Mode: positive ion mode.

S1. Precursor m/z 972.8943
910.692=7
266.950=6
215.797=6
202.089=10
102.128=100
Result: Composition C62H118NO6+; not identified further. Class: Glycerolipids. (p = 0.93). Eluted at 12.4 min. CE 23.

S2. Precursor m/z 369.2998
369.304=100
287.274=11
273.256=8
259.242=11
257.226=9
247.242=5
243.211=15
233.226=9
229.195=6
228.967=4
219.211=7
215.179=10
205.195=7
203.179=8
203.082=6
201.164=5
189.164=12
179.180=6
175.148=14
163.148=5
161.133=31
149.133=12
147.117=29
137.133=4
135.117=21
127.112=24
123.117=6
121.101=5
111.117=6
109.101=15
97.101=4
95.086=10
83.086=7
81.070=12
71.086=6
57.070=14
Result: Composition C22H41O4+; not identified further. (p = 0.95). Eluted at 12.4 min. CE 23.
Fragment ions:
369.304: C22H41O4+ precursor
287.274: C21H35+ (CH6O4 lost)
259.242: C19H31+
257.226: C19H29+
247.242: C18H31+
233.226: C17H29+
219.211: C16H27+
205.195: C15H25+
201.164: C15H21+
189.164: C14H21+
179.180: C13H23+
175.148: C13H19+
163.148: C12H19+
161.133: C12H17+
149.133: C11H17+
147.117: C11H15+
137.133: C10H17+
135.117: C10H15+
127.112: C8H15O+
123.117: C9H15+
121.101: C9H13+
111.117: C8H15+
109.101: C8H13+
97.101: C7H13+
95.086: C7H11+
83.086: C6H11+
81.070: C6H9+
71.086: C5H11+
57.070: C4H9+

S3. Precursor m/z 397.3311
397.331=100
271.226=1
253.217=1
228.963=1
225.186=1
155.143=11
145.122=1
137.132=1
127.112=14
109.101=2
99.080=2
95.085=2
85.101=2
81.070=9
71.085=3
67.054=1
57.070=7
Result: Composition C24H45O4+; not identified further. Class: Fatty Acyls. May be an in-source fragment. (p = 0.99). Eluted at 12.4 min. CE 23.
Fragment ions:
397.331: C24H45O4+ precursor
271.226: C16H31O3+
225.186: C14H25O2+
155.143: C10H19O+
145.122: C8H17O2+
137.132: C10H17+
127.112: C8H15O+
109.101: C8H13+
99.080: C6H11O+
95.085: C7H11+
85.101: C6H13+
81.070: C6H9+
71.085: C5H11+
67.054: C5H7+
57.070: C4H9+

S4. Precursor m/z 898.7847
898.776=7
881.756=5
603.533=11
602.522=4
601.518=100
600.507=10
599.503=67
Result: Lipid: TG 54:5 (C57H100O6, [M+NH4]+). Eluted at 12.4 min. CE 23.
Fragment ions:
898.776: C57H104NO6+ precursor
881.756: C57H101O6+ (NH3 lost)
603.533: C39H71O4+
601.518: C39H69O4+
599.503: C39H67O4+

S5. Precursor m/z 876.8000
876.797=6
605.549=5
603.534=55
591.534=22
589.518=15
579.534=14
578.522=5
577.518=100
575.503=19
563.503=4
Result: triacylglycerol; TG 52:2; C55H102O6; [M+NH4]+. Eluted at 12.4 min. CE 23.
Fragment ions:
876.797: C55H106NO6+ precursor
605.549: C39H73O4+
603.534: C39H71O4+
591.534: C38H71O4+
589.518: C38H69O4+
579.534: C37H71O4+
577.518: C37H69O4+
575.503: C37H67O4+
563.503: C36H67O4+

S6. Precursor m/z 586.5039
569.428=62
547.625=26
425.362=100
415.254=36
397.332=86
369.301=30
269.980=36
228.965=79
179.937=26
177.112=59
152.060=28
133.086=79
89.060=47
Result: Ion formula probably C34H68NO6+. Eluted at 12.5 min. CE 23.
Fragment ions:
425.362: C26H49O4+
397.332: C24H45O4+
369.301: C22H41O4+

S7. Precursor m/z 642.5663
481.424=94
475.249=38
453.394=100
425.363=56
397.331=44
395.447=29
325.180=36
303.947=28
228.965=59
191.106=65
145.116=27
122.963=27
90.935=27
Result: Composition C38H76NO6+; not identified further. Class: Glycerolipids. (p = 1.00). Eluted at 12.5 min. CE 23.
Fragment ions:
481.424: C30H57O4+
453.394: C28H53O4+
425.363: C26H49O4+
397.331: C24H45O4+
191.106: C12H15O2+

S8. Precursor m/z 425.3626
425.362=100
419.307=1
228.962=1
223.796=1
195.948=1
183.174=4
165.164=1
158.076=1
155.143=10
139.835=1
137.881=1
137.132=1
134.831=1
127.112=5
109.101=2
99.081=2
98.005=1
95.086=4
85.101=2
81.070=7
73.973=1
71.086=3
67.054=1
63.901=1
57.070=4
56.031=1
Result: Composition C26H49O4+; not identified further. May be an in-source fragment. (p = 1.00). Eluted at 12.5 min. CE 23.
Fragment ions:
425.362: C26H49O4+ precursor
183.174: C12H23O+
165.164: C12H21+
155.143: C10H19O+
137.132: C10H17+
127.112: C8H15O+
109.101: C8H13+
99.081: C6H11O+
95.086: C7H11+
85.101: C6H13+
81.070: C6H9+
71.086: C5H11+
67.054: C5H7+
57.070: C4H9+

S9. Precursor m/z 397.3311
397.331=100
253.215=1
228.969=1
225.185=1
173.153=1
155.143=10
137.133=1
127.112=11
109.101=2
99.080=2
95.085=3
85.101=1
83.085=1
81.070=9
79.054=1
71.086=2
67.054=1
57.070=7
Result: Composition C24H45O4+; not identified further. Class: Fatty Acyls. May be an in-source fragment. (p = 0.99) May be an in-source fragment of S6. Eluted at 12.5 min. CE 23.
Fragment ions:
397.331: C24H45O4+ precursor
253.215: C16H29O2+
225.185: C14H25O2+
173.153: C10H21O2+
155.143: C10H19O+
137.133: C10H17+
127.112: C8H15O+
109.101: C8H13+
99.080: C6H11O+
95.085: C7H11+
85.101: C6H13+
83.085: C6H11+
81.070: C6H9+
79.054: C6H7+
71.086: C5H11+
67.054: C5H7+
57.070: C4H9+

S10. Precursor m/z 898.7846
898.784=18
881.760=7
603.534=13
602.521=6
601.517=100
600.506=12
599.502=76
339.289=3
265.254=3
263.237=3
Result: Likely formula C57H100O6 ([M+NH4]+, ion C57H104NO6+). Class: Glycerolipids. (p = 0.97). Eluted at 12.6 min. CE 23.
Fragment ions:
898.784: C57H104NO6+ precursor
881.760: C57H101O6+ (NH3 lost)
603.534: C39H71O4+
601.517: C39H69O4+
599.502: C39H67O4+

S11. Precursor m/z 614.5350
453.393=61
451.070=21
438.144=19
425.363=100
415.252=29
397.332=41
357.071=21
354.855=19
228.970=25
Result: Ion formula probably C36H72NO6+. Eluted at 12.6 min. CE 23.
Fragment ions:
453.393: C28H53O4+
425.363: C26H49O4+
397.332: C24H45O4+

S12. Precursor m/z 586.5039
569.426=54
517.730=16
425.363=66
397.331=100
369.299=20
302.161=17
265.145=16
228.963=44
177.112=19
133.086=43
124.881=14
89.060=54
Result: Ion formula probably C34H68NO6+. Eluted at 12.7 min. CE 23.
Fragment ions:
425.363: C26H49O4+
397.331: C24H45O4+
369.299: C22H41O4+

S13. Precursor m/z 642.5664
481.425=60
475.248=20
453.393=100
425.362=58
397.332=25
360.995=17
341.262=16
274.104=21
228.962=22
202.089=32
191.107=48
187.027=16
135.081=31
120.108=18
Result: Ion formula probably C38H76NO6+. Eluted at 12.7 min. CE 23.
Fragment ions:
481.425: C30H57O4+
453.393: C28H53O4+
425.362: C26H49O4+
397.332: C24H45O4+
191.107: C12H15O2+
135.081: C9H11O+

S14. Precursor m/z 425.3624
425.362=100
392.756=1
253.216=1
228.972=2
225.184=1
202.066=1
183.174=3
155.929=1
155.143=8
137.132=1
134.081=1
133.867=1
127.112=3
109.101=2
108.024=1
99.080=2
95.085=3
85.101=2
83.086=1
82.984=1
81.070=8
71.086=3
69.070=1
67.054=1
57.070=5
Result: Composition C26H49O4+; not identified further. May be an in-source fragment. (p = 1.00). Eluted at 12.7 min. CE 23.
Fragment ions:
425.362: C26H49O4+ precursor
253.216: C16H29O2+
225.184: C14H25O2+
183.174: C12H23O+
155.143: C10H19O+
137.132: C10H17+
127.112: C8H15O+
109.101: C8H13+
99.080: C6H11O+
95.085: C7H11+
85.101: C6H13+
83.086: C6H11+
81.070: C6H9+
71.086: C5H11+
69.070: C5H9+
67.054: C5H7+
57.070: C4H9+

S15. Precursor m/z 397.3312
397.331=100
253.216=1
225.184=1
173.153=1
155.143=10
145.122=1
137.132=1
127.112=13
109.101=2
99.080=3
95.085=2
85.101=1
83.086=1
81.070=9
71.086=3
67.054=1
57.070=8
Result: Composition C24H45O4+; not identified further. Class: Fatty Acyls. May be an in-source fragment. (p = 0.99). Eluted at 12.7 min. CE 23.
Fragment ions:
397.331: C24H45O4+ precursor
253.216: C16H29O2+
225.184: C14H25O2+
173.153: C10H21O2+
155.143: C10H19O+
145.122: C8H17O2+
137.132: C10H17+
127.112: C8H15O+
109.101: C8H13+
99.080: C6H11O+
95.085: C7H11+
85.101: C6H13+
83.086: C6H11+
81.070: C6H9+
71.086: C5H11+
67.054: C5H7+
57.070: C4H9+

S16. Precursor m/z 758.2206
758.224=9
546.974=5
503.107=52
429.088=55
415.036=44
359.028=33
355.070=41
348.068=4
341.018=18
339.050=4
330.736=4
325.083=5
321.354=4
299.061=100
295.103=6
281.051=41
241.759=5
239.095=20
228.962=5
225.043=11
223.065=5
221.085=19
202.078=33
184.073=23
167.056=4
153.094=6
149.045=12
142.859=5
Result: Unknown. Eluted at 12.7 min. CE 23.

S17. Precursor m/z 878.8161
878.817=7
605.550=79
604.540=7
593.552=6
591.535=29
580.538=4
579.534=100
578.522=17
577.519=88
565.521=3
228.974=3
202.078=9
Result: [M+NH4]+ of TG 52:1, C55H104O6 (rule-based lipid annotation). Eluted at 12.8 min. CE 23.
Fragment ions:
878.817: C55H108NO6+ precursor
605.550: C39H73O4+
593.552: C38H73O4+
591.535: C38H71O4+
579.534: C37H71O4+
577.519: C37H69O4+

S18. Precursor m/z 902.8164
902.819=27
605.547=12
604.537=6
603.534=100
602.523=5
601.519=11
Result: triacylglycerol; TG 54:3; C57H104O6; [M+NH4]+. Only the total of carbons and double bonds is known. Eluted at 12.8 min. CE 23.
Fragment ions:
902.819: C57H108NO6+ precursor
603.534: C39H71O4+
601.519: C39H69O4+

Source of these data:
Species: Homo sapiens
Mass spectrometer: Thermo Orbitrap Exploris 240
Material: cultured fibroblast cells
Treatment: mock infection
Strain: HFF-hTERT fibroblasts
Time: 48 hours post infection
Run details: sample source: Primary human fibroblast cells (HFF); infection status: Uninfected
Data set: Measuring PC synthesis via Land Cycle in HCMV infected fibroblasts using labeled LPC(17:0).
